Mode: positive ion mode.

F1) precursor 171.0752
109.0748;37 C6H9N2+ (loss of CH2O3),112.0840;13,113.0700;5 C5H9N2O+ (loss of C2H2O2),116.0692;75 C5H10NO2+ (loss of C2HNO),117.0735;5,123.0546;4 C6H7N2O+ (loss of CH4O2),124.0854;60,125.0693;22 C6H9N2O+ (loss of CH2O2),126.0718;4,126.1011;13,130.0480;10 C5H8NO3+ (loss of C2H3N),130.0963;24,153.0648;6 C7H9N2O2+ (loss of H2O),158.0627;6,158.0914;18,159.0460;4,159.0734;9,171.0748;100 precursor
Call: The ion is C7H11N2O3+. (p = 0.99). Retention time: 478 s. CE 11.

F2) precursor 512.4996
102.0899;25 C5H12NO+,103.0933;2,142.1575;4 C9H20N+,156.1732;76 C10H22N+,157.1764;7,228.2302;12 C14H30NO+,229.2327;3,242.2804;4,254.2811;35 C17H36N+,255.2856;6,256.2609;100 C16H34NO+,257.2643;17,274.2709;6 C16H36NO2+,275.2735;2,283.2603;100 C18H35O2+,284.2641;19,311.2911;9 C20H39O2+,512.4996;3 precursor
Call: The ion is C32H66NO3+. (p = 0.94). Retention time: 59 s. CE 39.

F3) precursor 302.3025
102.0903;51,106.0850;21,107.0848;2,109.0636;2,109.0975;2,115.0379;4,123.1151;15 C9H15+,133.0631;4,159.0628;2,160.1327;2,176.0896;4,212.2337;2,216.1206;8,258.2757;2 C16H36NO+ (loss of C2H4O),284.2912;15 C18H38NO+ (loss of H2O),285.2956;3,296.3275;2,302.3031;100 precursor
Call: The ion is C18H40NO2+. (p = 1.00). Retention time: 68 s. CE 22.

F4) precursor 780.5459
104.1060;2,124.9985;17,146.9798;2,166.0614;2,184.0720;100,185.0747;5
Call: The ion is C42H80NNaO8P+. Class: Glycerophospholipids. Another ion of the same compound would help confirm this. (p = 0.98). Retention time: 73 s. CE 60.

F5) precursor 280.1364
101.0703;15,102.0885;15,114.0902;17 C6H12NO+,118.0856;29 C5H12NO2+,121.0291;13,127.0848;14,130.0842;17,135.0097;23,143.1156;11,159.0447;11,198.1108;26 C10H16NO3+ (loss of CH6O4),202.0891;23,216.1201;100 C10H18NO4+ (loss of CH2O2 + H2O),234.1315;11 C10H20NO5+ (loss of CH2O2),244.1150;74 C11H18NO5+ (loss of 2 H2O),247.1079;21,261.1245;12,262.1279;32 C11H20NO6+ (loss of H2O)
Call: The ion is C11H22NO7+. (p = 0.97). Retention time: 438 s. CE 20.
Ranked candidates for C11H21NO7 [M+H]+: CC(C)C(NCC(=O)C(O)C(O)C(O)CO)C(=O)O 30%; N-(1-Deoxy-1-fructosyl)valine, CC(C)C(NCC1(O)OC(CO)C(O)C1O)C(=O)O 13%; N-(1-deoxy-fructopyranos-1-yl)-valine betaine, CC(C)C(NCC1(O)OCC(O)C(O)C1O)C(=O)O 11%; none of these 46%

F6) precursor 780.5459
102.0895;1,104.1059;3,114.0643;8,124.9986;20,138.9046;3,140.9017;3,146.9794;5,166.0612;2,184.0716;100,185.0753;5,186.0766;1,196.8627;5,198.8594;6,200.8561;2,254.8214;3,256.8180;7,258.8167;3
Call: The ion is C42H80NNaO8P+. Class: Glycerophospholipids. Another ion of the same compound would help confirm this. (p = 0.98). Retention time: 170 s. CE 60.

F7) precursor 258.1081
104.1061;100 C5H14NO+,105.1092;5,124.9987;24 C2H6O4P+,132.0751;3,166.0612;4,184.0717;10 C5H15NO4P+ (loss of C3H6O2),216.1210;1,258.1078;4 precursor
Call: The ion is C8H21NO6P+. Class: Glycerophospholipids. (p = 1.00). Retention time: 443 s. CE 18.

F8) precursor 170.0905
100.0746;5 C5H10NO+ (loss of C2H2N2O),109.0743;39 C6H9N2+ (loss of CH3NO2),110.0766;7,112.0785;11,113.0701;38 C5H9N2O+ (loss of C2H3NO),114.0523;12,115.0846;15,116.0692;77 C5H10NO2+ (loss of C2H2N2),117.0726;8,124.0851;100 C6H10N3+ (loss of CH2O2),125.0692;17 C6H9N2O+ (loss of CH3NO),125.0893;12,126.1004;32,130.0961;32,153.0637;6 C7H9N2O2+ (loss of NH3),158.0900;31,159.0749;63,170.0910;69 precursor
Call: Ion C7H12N3O2+, likely [M+H]+ of C7H11N3O2; structure open. (p = 0.93). Retention time: 463 s. CE 11.
Ranked candidates: 1-Methyl-L-histidine, Cn1cnc(CC(N)C(=O)O)c1 as [M+H]+ 7%; 3-methylhistidine, C[n+]1c[nH]cc1CC(N)C(=O)O as [M+H]+ 4%; none of these 89%

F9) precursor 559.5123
123.1148;3,143.0804;6 C6H11N2O2+,155.0791;4,157.0939;4 C5H14N2NaO2+,164.9280;20,180.9010;5,244.8696;4,266.1027;8,281.2913;14 C18H37N2+,282.2767;100 C18H36NO+,283.2792;18,284.2854;4,288.8578;7,309.3222;6 C20H41N2+,310.3079;87 C20H40NO+,311.3103;23,312.3138;4,559.5114;9 precursor
Call: Ion C34H68N2NaO2+, likely [M+Na]+ of C34H68N2O2; structure open. Another ion of the same compound would help confirm this. (p = 0.93). Retention time: 1036 s. CE 42.3.

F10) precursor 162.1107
100.0745;2 C5H10NO+ (loss of C2H6O2),102.0899;4 C5H12NO+ (loss of C2H4O2),103.0375;26 C4H7O3+ (loss of C3H9N),103.0933;1,104.0402;1,162.1110;100 precursor
Call: The ion is C7H16NO3+. Class: Organonitrogen compounds. (p = 1.00). Retention time: 411 s. CE 10.5.

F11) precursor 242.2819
100.1113;12 C6H14N+,108.0433;6,111.0889;5,114.1262;5 C7H16N+,115.0850;4,124.0852;28,125.0874;5,130.1564;5,142.1572;54 C9H20N+,184.0719;4,186.2197;17 C12H28N+ (loss of C4H8),221.0185;4,223.9738;7,224.1208;6,225.1011;6,235.0582;8,239.1281;8,242.2817;100 precursor
Call: The ion is C16H36N+. Class: Organonitrogen compounds. (p = 1.00). Retention time: 18 s. CE 17.

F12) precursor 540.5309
102.0902;19 C5H12NO+,109.0981;4,119.0842;30 C9H11+,133.0632;5,156.1729;13 C10H22N+,157.1762;10,254.2817;5 C17H36N+,255.2839;4,256.2610;100 C16H34NO+,257.2647;15,274.2715;8 C16H36NO2+,282.2754;7 C18H36NO+,283.2600;32 C18H35O2+,284.2632;6,284.2922;27 C18H38NO+,285.2950;6,311.2917;88 C20H39O2+,312.2949;15
Call: The ion is C34H70NO3+. (p = 0.99). Retention time: 59 s. CE 41.

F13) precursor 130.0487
102.0539;10 C4H8NO2+ (loss of CO),102.0813;1,107.0474;1,109.0742;1,110.0954;1,111.0428;1,116.0689;1,118.0353;1,119.0826;1,122.0953;1,123.0808;1,126.0527;1,126.0994;2,128.0741;1,130.0486;100 precursor
Call: The ion is C5H8NO3+. (p = 0.92). Retention time: 441 s. CE 8.

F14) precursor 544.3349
100.0743;7 C5H10NO+,104.1058;100 C5H14NO+,107.9654;7,113.1055;14,115.0851;6,124.9984;21,127.0841;6,141.1002;8,146.9801;24 C2H5NaO4P+,169.0949;6,184.0716;83,221.0187;10,238.1080;14,266.1038;6,282.2773;43 C18H36NO+,283.2786;10,307.1660;7 C14H28O5P+,311.2914;6 C20H39O2+
Call: [M+Na]+ of LPC 18:1, C26H52NO7P. Another ion of the same compound would help confirm this. (p = 0.93). Retention time: 266 s. CE 41.

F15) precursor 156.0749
102.0906;2,103.0193;6,103.0382;5,109.0754;2,110.0701;100 C5H8N3+ histidine immonium,111.0540;24 C5H7N2O+ (loss of CH3NO),111.0722;8,112.0570;2,115.0202;3,116.9989;12,119.0145;2,124.0857;3,126.1010;1,129.0350;3,131.0149;4,141.0350;4,154.0432;1,156.0748;21 precursor
Call: Best structure, with high confidence: histidine, NC(Cc1c[nH]cn1)C(=O)O (C6H9N3O2, [M+H]+). Class: Carboxylic acids and derivatives. (p = 0.91). Retention time: 507 s. CE 10.
Ranked candidates for C6H9N3O2 [M+H]+: histidine, NC(Cc1c[nH]cn1)C(=O)O 91%; none of these 9%

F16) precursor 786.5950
104.1054;2,124.9986;16 C2H6O4P+,146.9798;3,166.0618;1,184.0724;100 C5H15NO4P+,185.0746;5
Call: The ion is C44H85NO8P+. Class: Glycerophospholipids. (p = 1.00). Retention time: 72 s. CE 60.

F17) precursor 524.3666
102.0894;2,104.1060;83 C5H14NO+,105.1088;3,107.0841;2,113.1051;2,115.0848;3,124.9984;21 C2H6O4P+,133.0843;2,146.9801;11,166.0614;4 C5H13NO3P+,184.0715;100 C5H15NO4P+,185.0749;4,221.0209;2,238.1085;2,282.2733;3,283.2584;2,313.2694;6 C19H37O3+,459.2437;4
Call: The ion is C26H55NO7P+. Class: Glycerophospholipids. (p = 1.00). Retention time: 265 s. CE 39.

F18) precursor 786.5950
102.0899;3,104.1053;3,109.1000;3,112.8939;3,114.0648;24,124.9984;18 C2H6O4P+,138.9048;10,140.9019;7,146.9804;15,166.0597;3,184.0715;100 C5H15NO4P+,185.0744;7,196.8629;11,198.8598;12,200.8563;3,254.8206;9,256.8176;12,258.8158;6
Call: The ion is C44H85NO8P+. Class: Glycerophospholipids. (p = 0.98). Retention time: 170 s. CE 60.

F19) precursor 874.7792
102.0902;59,105.0683;18 C8H9+,107.0840;34 C8H11+,109.0993;100 C8H13+,111.1144;28,119.0841;17 C9H11+,121.0988;42,123.1153;72 C9H15+,124.1172;15,133.0817;15,133.0981;17,135.1145;59,147.1147;16 C11H15+,174.0891;52 C11H12NO+,195.0621;39,196.0675;14,202.1047;25 C9H16NO4+,216.1220;32 C10H18NO4+
Call: The ion is C55H104NO6+. Class: Glycerolipids. (p = 0.94). Retention time: 62 s. CE 68.

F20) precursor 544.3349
104.1061;100 C5H14NO+,105.1095;5,113.1057;2,124.9991;2,146.9794;1,166.0608;1,184.0711;13
Call: [M+Na]+ of LPC 18:1, C26H52NO7P. Another ion of the same compound would help confirm this. (p = 0.93). Retention time: 297 s. CE 41.

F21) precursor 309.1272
101.0695;10 C4H9N2O+,102.0532;6 C4H8NO2+,111.0445;6,114.0523;4,125.0933;4,126.0535;40 C6H8NO2+,127.0845;7,128.0679;5,130.0482;100 C5H8NO3+,131.0518;6,136.9292;5,147.0745;28 C5H11N2O3+,162.0534;5 C9H8NO2+,172.0589;9 C7H10NO4+,192.0624;5,208.0581;12 C10H10NO4+,225.0832;4,238.0680;4 C11H12NO5+ (loss of H9NO3)
Call: Ion C11H21N2O8+, likely [M+H]+ of C11H20N2O8; structure open. Class: Carboxylic acids and derivatives. (p = 0.97). Retention time: 743 s. CE 22.
Ranked candidates for C11H20N2O8 [M+H]+: NC(=O)CCC(NC1OC(CO)C(O)C(O)C1O)C(=O)O 18%; NC(=O)CCC(NC(C=O)C(O)C(O)C(O)CO)C(=O)O (in silico) 3%; none of these 79%

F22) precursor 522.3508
104.1059;75 C5H14NO+,105.1088;4,113.1055;2,115.0846;4,124.9984;21 C2H6O4P+,129.1008;1,141.1003;3,143.0799;2,146.9803;8,166.0609;5 C5H13NO3P+,184.0715;100 C5H15NO4P+,185.0745;5,202.0874;1,221.0187;2,238.1085;3,266.1023;2,313.2715;5 C19H37O3+,459.2442;3
Call: The ion is C26H53NO7P+. Class: Glycerophospholipids. (p = 1.00). Retention time: 266 s. CE 39.

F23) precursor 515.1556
100.0762;1,131.1166;2,157.1316;7 C8H17N2O+,158.1347;3,174.0174;2,238.1077;1,239.1051;5,246.0921;2,247.0905;8,261.0857;100,262.0883;61 C14H16NO2S+,263.0832;36,264.0844;3,266.1023;2,277.0555;6,283.0672;31,284.0725;3,285.0634;2
Call: The ion is C16H36KN4O8S2+. Another ion of the same compound would help confirm this. (p = 0.93). Retention time: 459 s. CE 39.

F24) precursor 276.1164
100.0755;3,101.0698;9 C4H9N2O+,102.0536;8 C4H8NO2+,121.0297;5,130.0488;100 C5H8NO3+,131.0515;5,135.0096;5,145.0949;3,147.0745;13 C5H11N2O3+,149.0193;4,150.0536;3,168.0644;4 C8H10NO3+,176.0723;3,202.0870;5,241.0795;4 C10H13N2O5+ (loss of H2O + NH3),242.0626;3,247.1088;7,266.1040;7
Call: The ion is C10H18N3O6+. Class: Carboxylic acids and derivatives. (p = 0.94). Retention time: 868 s. CE 20.

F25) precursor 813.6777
104.1056;4 C5H14NO+,112.8941;4,113.1055;3,114.8911;1,115.0853;1,124.9982;15 C2H6O4P+,141.1004;2,143.0804;1,144.9247;1,146.9804;2,160.8999;1,166.0610;2,184.0716;100 C5H15NO4P+,185.0747;4,266.1023;1
Call: [M+H]+ of SM 42:2;O2, C47H93N2O6P. (p = 0.95). Retention time: 284 s. CE 63.

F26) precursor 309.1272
100.0734;11,102.0540;6 C4H8NO2+,109.0276;5 C6H5O2+,110.0590;6 C6H8NO+,126.0530;36 C6H8NO2+,127.0402;6,127.0833;8,129.1018;5 C6H13N2O+,130.0483;100 C5H8NO3+,136.9291;6,140.0321;5 C6H6NO3+,147.0752;20 C5H11N2O3+,154.0947;6,172.0589;10 C7H10NO4+,189.0830;6,202.0857;6,208.0577;8 C10H10NO4+,225.0816;6
Call: Ion C11H21N2O8+, likely [M+H]+ of C11H20N2O8; structure open. Class: Carboxylic acids and derivatives. (p = 0.95). Retention time: 767 s. CE 22.
Ranked candidates for C11H20N2O8 [M+H]+: NC(=O)CCC(NC1OC(CO)C(O)C(O)C1O)C(=O)O 17%; NC(=O)CCC(NC(C=O)C(O)C(O)C(O)CO)C(=O)O (in silico) 3%; none of these 80%

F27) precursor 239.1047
100.0744;1 C5H10NO+,112.0984;5,113.1055;1,114.0902;1,120.0097;1,128.0929;4,131.1165;30 C6H15N2O+,131.1590;1,132.1196;2,141.1377;1,143.1171;2 C7H15N2O+ (loss of CH4O3S),152.0363;8 C4H10NO3S+ (loss of C4H9NO),164.0354;1 C5H10NO3S+ (loss of C3H9NO),192.0540;2,195.0773;1 C6H15N2O3S+ (loss of C2H4O),221.0933;1 C8H17N2O3S+ (loss of H2O),237.0875;1,239.1048;100 precursor
Call: Tentative: 4-(2-Hydroxyethyl)-1-piperazineethanesulfonic acid (C8H18N2O4S, [M+H]+), O=S(=O)([O-])CCN1CC[NH+](CCO)CC1, or a close isomer. (Organoheterocyclic compounds > Diazinanes). Retention time: 458 s. CE 17.

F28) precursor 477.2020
112.0987;1,131.1170;8 C6H15N2O+,239.1044;100,239.1854;4 C12H23N4O+,240.1072;8,241.1017;4
Call: The ion is C16H37N4O8S2+. Class: Diazinanes. (p = 0.99). Retention time: 452 s. CE 36.

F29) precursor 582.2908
100.0744;4,104.1058;100 C5H14NO+,105.1082;8,112.8942;8,113.1059;14,115.0850;4,124.9982;10,129.1013;4,130.1328;4,141.1014;4,143.0808;5,146.9796;8,166.0608;5,184.0713;40,238.1077;5,266.1000;5,281.1498;4,576.3076;4
Call: The ion is C28H50KNO7P+. Another ion of the same compound would help confirm this. (p = 0.92). Retention time: 290 s. CE 44.

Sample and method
Species: Homo sapiens
Acquired on: Agilent 6550 QTOF
Clinical group: unexplained infertility
Material: follicular fluid
Method: HILIC positive mode
Sample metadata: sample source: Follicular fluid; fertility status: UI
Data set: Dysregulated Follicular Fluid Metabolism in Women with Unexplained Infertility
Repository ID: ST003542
